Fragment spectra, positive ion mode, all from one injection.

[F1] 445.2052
strong (>30%): 175.0748 [C11H11O2+] 193.0859 [C11H13O3+] 265.1425 [C15H21O4+]
medium (5-30%): 111.0446 [C6H7O2+] 119.0842 [C9H11+] 147.0809 [C10H11O+] 159.0786 187.1082 189.0902 [C12H13O2+] 199.1105 [C14H15O+] 211.1113 [C15H15O+] 229.1226 [C15H17O2+] 247.1315 [C15H19O3+] 266.1447
-> C21H32O10, [M+H]+: CC(C=CC1(O)C2(C)COC1(C)CC(OC1OC(CO)C(O)C(O)C1O)C2)=CC(=O)O or an isomer (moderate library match). Observed at 196 s.

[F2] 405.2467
strong (>30%): 97.1007 [C7H13+] 107.0860 [C8H11+] 125.0950 [C8H13O+] 153.0923 217.1440 227.1276 [C12H19O4+] 245.1381 [C12H21O5+] 387.2360 [C20H35O7+ (loss of H2O)]
medium (5-30%): 135.0829 171.1003 [C9H15O3+] 189.1118 [C9H17O4+] 215.0186 239.0720 246.1415
-> Likely formula C20H36O8 ([M+H]+, ion C20H37O8+). Confidence 0.94. Observed at 299 s.

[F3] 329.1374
strong (>30%): 105.0332 [C7H5O+] 149.0595 [C9H9O2+]
medium (5-30%): 119.0492 [C8H7O+] 120.0535 163.0750 [C10H11O2+]
weak (<5%): 121.0304
-> The ion is C19H21O5+. Confidence 1.00. Observed at 400 s.

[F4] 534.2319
strong (>30%): 149.0592 [C9H9O2+]
medium (5-30%): 105.0338 [C7H5O+] 150.0627 193.0850 [C11H13O3+]
weak (<5%): 113.0605
-> Likely formula C27H32O10 ([M+NH4]+, ion C27H36NO10+). Confidence 0.95. Observed at 406 s.
Candidates for C27H32O10 [M+NH4]+, with the chance of each: 20% O=C(CCCC(=O)OCCOCCOC(=O)c1ccccc1)OCCOCCOC(=O)c1ccccc1 (in silico); 80% other

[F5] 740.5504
strong (>30%): 309.2774 [C20H37O2+]
medium (5-30%): 89.0599 [C4H9O2+] 133.0847 [C6H13O3+] 310.2805 740.5490 [precursor]
weak (<5%): 723.5278
-> Likely formula C38H74O12 ([M+NH4]+, ion C38H78NO12+). Confidence 0.94. Observed at 524 s.
Candidates for C38H74O12 [M+NH4]+, with the chance of each: 22% CCCCCCCCC=CCCCCCCCC(=O)OCCOCCOCCOCCOCCOCCOCCOCCOCCOCCO (in silico); 78% other

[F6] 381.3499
strong (>30%): 91.0547 [C7H7+] 119.0862 131.0856 [C10H11+] 145.1012 [C11H13+] 159.1168 [C12H15+] 199.1475 [C15H19+]
medium (5-30%): 81.0714 93.0706 [C7H9+] 95.0866 107.0854 [C8H11+] 143.0805 157.1020 213.1638 [C16H21+] 381.3485 [precursor]
-> The ion is C28H45+. Confidence 0.91. Observed at 572 s.

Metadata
Organism: Homo sapiens
Acquired on: maXis
Study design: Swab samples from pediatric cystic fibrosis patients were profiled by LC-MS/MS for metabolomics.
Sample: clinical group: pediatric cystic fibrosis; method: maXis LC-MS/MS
Study: Pediatric CF samples
